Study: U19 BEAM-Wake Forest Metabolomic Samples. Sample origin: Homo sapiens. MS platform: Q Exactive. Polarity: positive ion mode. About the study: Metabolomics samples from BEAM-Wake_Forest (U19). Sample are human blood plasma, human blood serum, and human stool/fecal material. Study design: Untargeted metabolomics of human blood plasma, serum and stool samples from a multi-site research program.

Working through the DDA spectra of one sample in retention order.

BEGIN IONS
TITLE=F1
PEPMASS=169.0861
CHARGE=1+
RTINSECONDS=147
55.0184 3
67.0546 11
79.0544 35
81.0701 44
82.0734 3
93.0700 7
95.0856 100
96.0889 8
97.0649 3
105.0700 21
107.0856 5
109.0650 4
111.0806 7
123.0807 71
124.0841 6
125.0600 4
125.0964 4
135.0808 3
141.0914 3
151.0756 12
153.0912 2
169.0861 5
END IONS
Fragment formulas: 151.0756 C9H11O2+, 123.0807 C8H11O+, 105.0700 C8H9+, 95.0856 C7H11+, 81.0701 C6H9+, 79.0544 C6H7+. Ion formula C9H13O3+; adduct and structure open.

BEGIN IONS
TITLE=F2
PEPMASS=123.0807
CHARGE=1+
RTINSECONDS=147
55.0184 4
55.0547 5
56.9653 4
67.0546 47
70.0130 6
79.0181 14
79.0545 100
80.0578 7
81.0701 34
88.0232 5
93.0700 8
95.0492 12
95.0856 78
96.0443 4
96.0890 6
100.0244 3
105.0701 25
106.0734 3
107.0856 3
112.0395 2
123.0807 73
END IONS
Peaks explained: 95.0856 C7H11+, 81.0701 C6H9+, 79.0545 C6H7+, 67.0546 C5H7+. Ion formula C8H11O+; adduct and structure open.

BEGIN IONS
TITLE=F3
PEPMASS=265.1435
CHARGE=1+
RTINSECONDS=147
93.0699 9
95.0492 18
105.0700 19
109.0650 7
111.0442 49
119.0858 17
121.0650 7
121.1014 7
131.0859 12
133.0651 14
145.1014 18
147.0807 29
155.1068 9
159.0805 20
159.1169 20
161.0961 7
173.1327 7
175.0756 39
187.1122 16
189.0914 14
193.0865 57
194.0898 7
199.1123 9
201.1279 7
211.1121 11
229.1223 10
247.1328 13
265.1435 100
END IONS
Peaks explained: 193.0865 C11H13O3+, 175.0756 C11H11O2+, 147.0807 C10H11O+, 111.0442 C6H7O2+. Ion formula C15H21O4+; adduct and structure open.

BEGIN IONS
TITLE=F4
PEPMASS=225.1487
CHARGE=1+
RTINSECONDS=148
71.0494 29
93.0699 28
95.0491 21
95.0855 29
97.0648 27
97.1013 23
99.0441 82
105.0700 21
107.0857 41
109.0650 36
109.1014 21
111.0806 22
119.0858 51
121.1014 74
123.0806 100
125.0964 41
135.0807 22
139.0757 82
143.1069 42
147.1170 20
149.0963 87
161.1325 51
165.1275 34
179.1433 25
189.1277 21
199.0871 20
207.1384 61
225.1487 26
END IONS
Assigned ions: 149.0963 C10H13O+, 123.0806 C8H11O+. Ion formula C13H21O3+; adduct and structure open.

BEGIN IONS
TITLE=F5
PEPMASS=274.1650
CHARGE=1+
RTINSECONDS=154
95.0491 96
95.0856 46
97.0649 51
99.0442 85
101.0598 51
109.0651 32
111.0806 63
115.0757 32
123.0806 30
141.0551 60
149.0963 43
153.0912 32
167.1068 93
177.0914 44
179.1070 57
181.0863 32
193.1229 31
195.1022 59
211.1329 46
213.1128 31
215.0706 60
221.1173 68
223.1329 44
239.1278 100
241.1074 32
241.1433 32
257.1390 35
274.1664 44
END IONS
Main product ions: 239.1278 C13H19O4+, 167.1068 C10H15O2+, 95.0491 C6H7O+. Ion formula C13H24NO5+; adduct and structure open.

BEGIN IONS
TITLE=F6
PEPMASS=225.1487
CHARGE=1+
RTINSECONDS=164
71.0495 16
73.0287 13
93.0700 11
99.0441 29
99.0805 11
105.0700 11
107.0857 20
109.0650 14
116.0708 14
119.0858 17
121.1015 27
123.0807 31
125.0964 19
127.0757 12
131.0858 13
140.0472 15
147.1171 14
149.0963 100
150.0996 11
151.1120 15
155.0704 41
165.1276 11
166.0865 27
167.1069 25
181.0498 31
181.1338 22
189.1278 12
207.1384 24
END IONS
Likely formula C13H20O3 ([M+H]+, ion C13H21O3+).

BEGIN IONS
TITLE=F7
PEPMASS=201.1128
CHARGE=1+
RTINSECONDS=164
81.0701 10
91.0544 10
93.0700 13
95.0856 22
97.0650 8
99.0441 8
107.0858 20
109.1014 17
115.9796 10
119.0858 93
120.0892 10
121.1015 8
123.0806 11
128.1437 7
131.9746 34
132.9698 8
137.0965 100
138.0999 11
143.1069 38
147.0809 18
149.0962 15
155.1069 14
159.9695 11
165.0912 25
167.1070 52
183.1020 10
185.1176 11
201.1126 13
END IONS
Fragment formulas: 137.0965 C9H13O+, 119.0858 C9H11+. Ion formula C10H17O4+; adduct and structure open. May be an in-source fragment.

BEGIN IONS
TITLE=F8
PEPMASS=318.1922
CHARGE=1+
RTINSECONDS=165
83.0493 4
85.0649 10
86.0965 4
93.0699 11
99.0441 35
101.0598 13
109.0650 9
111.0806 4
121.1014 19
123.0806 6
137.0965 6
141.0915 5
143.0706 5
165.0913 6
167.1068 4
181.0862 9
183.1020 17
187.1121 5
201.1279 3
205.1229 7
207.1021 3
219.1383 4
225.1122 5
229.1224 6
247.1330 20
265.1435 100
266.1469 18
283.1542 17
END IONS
Peaks explained: 265.1435 C15H21O4+, 247.1330 C15H19O3+, 99.0441 C5H7O2+. Likely formula C15H24O6 ([M+NH4]+, ion C15H28NO6+).

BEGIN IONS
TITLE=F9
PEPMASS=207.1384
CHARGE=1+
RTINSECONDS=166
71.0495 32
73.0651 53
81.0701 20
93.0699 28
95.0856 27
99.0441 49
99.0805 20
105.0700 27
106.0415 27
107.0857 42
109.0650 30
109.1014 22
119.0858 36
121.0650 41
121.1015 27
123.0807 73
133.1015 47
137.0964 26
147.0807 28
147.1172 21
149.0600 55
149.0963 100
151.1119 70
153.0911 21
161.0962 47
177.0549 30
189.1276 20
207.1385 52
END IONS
Assigned ions: 149.0963 C10H13O+, 123.0807 C8H11O+. Ion formula C13H19O2+; adduct and structure open.

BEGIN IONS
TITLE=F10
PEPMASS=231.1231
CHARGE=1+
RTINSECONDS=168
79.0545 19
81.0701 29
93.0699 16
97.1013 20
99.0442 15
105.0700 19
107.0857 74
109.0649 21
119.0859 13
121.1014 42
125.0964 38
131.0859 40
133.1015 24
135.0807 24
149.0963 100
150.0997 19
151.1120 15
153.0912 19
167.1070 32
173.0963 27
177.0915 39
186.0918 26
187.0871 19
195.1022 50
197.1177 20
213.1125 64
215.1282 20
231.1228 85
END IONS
Peaks explained: 213.1125 C11H17O4+, 149.0963 C10H13O+, 107.0857 C8H11+. Likely formula C11H18O5 ([M+H]+, ion C11H19O5+).

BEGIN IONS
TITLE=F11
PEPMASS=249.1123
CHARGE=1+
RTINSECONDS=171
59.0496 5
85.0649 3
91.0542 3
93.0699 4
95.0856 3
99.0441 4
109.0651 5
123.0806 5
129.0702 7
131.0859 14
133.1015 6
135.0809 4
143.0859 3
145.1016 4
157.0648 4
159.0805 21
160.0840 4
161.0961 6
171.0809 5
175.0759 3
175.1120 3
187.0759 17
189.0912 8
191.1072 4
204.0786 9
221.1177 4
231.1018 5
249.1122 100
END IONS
Peaks explained: 189.0912 C12H13O2+, 187.0759 C12H11O2+, 159.0805 C11H11O+, 131.0859 C10H11+. Ion formula C14H17O4+; adduct and structure open.

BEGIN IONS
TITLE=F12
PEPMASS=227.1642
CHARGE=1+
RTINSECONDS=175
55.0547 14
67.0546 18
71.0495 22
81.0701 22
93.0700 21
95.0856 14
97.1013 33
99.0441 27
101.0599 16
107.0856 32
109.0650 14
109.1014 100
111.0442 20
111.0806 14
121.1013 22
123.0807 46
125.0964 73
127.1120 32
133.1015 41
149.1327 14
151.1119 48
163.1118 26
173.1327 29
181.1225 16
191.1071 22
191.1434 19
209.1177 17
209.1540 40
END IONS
Fragments: 151.1119 C10H15O+, 125.0964 C8H13O+, 109.1014 C8H13+. Likely formula C13H22O3 ([M+H]+, ion C13H23O3+).

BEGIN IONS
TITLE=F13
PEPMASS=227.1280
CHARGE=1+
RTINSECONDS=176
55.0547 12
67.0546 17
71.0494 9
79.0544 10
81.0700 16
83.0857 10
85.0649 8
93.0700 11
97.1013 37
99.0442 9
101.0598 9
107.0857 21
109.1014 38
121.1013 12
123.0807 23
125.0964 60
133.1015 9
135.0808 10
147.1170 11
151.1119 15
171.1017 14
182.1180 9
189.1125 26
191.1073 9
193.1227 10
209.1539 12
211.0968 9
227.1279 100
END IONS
Main product ions: 125.0964 C8H13O+, 109.1014 C8H13+. Ion formula C12H19O4+; adduct and structure open.

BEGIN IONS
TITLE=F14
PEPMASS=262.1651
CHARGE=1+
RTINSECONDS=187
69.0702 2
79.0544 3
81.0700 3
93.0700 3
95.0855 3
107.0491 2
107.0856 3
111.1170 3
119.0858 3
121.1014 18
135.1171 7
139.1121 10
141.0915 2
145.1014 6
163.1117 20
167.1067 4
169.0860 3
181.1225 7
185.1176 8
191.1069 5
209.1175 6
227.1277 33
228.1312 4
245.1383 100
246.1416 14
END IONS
Main product ions: 245.1383 C12H21O5+, 227.1277 C12H19O4+, 185.1176 C10H17O3+, 163.1117 C11H15O+, 139.1121 C9H15O+, 121.1014 C9H13+. Ion formula C12H24NO5+; adduct and structure open.

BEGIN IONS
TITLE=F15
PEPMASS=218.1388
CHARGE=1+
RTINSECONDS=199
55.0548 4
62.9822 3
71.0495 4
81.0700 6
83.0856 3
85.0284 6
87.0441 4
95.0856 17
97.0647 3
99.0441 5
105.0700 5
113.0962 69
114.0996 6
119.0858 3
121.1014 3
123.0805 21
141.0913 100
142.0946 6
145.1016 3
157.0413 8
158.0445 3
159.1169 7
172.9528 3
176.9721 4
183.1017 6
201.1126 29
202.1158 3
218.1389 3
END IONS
Assigned ions: 141.0913 C8H13O2+, 113.0962 C7H13O+. Ion formula C10H20NO4+; adduct and structure open.

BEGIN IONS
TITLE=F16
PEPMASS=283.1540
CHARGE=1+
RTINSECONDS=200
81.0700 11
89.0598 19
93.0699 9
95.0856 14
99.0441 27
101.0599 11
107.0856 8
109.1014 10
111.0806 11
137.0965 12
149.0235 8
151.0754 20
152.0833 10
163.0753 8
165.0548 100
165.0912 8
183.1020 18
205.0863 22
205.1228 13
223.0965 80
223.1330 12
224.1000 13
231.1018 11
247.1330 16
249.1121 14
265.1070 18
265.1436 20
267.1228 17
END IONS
Fragments: 265.1436 C15H21O4+, 223.0965 C12H15O4+, 205.0863 C12H13O3+, 165.0548 C9H9O3+, 151.0754 C9H11O2+, 99.0441 C5H7O2+. Ion formula C15H23O5+; adduct and structure open.

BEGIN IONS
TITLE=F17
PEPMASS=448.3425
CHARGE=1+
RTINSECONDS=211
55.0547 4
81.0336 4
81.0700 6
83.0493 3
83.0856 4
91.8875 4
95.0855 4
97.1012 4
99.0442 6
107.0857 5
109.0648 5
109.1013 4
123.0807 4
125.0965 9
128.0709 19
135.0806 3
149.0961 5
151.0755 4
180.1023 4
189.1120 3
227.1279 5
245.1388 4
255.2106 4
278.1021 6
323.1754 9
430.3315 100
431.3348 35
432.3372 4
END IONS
Peaks explained: 430.3315 C27H44NO3+, 128.0709 C6H10NO2+, 125.0965 C8H13O+, 107.0857 C8H11+, 99.0442 C5H7O2+, 81.0700 C6H9+. Ion formula C27H46NO4+; adduct and structure open.

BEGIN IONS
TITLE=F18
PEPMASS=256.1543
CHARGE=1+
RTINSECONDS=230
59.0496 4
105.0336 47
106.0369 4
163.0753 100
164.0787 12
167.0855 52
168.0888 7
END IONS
Fragment formulas: 167.0855 C13H11+, 163.0753 C10H11O2+. Ion formula C13H22NO4+; adduct and structure open. Class: Benzene and substituted derivatives.

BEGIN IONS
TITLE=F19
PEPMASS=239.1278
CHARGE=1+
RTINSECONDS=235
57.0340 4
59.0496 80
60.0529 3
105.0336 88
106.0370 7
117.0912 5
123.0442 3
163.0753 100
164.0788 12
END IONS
Fragment formulas: 163.0753 C10H11O2+, 117.0912 C6H13O2+, 105.0336 C7H5O+, 59.0496 C3H7O+. Likely formula C13H18O4 ([M+H]+, ion C13H19O4+).
Structure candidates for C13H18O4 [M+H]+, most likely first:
1-(1-hydroxypropan-2-yloxy)propan-2-yl benzoate, CC(CO)OCC(C)OC(=O)c1ccccc1: 0.05
3-(3-hydroxypropoxy)propyl benzoate, O=C(OCCCOCCCO)c1ccccc1: 0.04
1-(2-hydroxypropoxy)propan-2-yl benzoate, CC(O)COCC(C)OC(=O)c1ccccc1: 0.03
none of these: 0.88

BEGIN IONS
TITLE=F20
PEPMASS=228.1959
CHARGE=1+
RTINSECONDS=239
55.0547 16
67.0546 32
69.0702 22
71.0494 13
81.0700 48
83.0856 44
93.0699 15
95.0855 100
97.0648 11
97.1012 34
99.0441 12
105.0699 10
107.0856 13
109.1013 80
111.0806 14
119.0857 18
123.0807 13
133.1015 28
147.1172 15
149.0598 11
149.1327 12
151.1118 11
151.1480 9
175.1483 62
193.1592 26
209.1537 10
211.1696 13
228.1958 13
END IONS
Assigned ions: 109.1013 C8H13+, 95.0855 C7H11+. Ion formula C13H26NO2+; adduct and structure open.

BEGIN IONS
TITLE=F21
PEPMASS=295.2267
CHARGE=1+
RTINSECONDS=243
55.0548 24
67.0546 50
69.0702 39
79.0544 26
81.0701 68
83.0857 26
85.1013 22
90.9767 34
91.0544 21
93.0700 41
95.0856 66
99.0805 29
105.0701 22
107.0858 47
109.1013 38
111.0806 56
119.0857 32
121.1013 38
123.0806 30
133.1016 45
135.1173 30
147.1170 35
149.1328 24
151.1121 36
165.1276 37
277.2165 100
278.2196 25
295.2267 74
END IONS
Peaks explained: 277.2165 C18H29O2+, 81.0701 C6H9+. Ion formula C18H31O3+; adduct and structure open.

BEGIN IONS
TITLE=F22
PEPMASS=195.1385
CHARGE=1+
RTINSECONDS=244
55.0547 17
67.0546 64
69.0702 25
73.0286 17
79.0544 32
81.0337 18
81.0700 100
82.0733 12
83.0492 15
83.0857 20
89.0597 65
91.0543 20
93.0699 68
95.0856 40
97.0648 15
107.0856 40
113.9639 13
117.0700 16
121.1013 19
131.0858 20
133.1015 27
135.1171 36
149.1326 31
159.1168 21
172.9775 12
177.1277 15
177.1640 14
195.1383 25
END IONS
Assigned ions: 107.0856 C8H11+, 93.0699 C7H9+, 81.0700 C6H9+, 67.0546 C5H7+. Ion formula C12H19O2+; adduct and structure open.
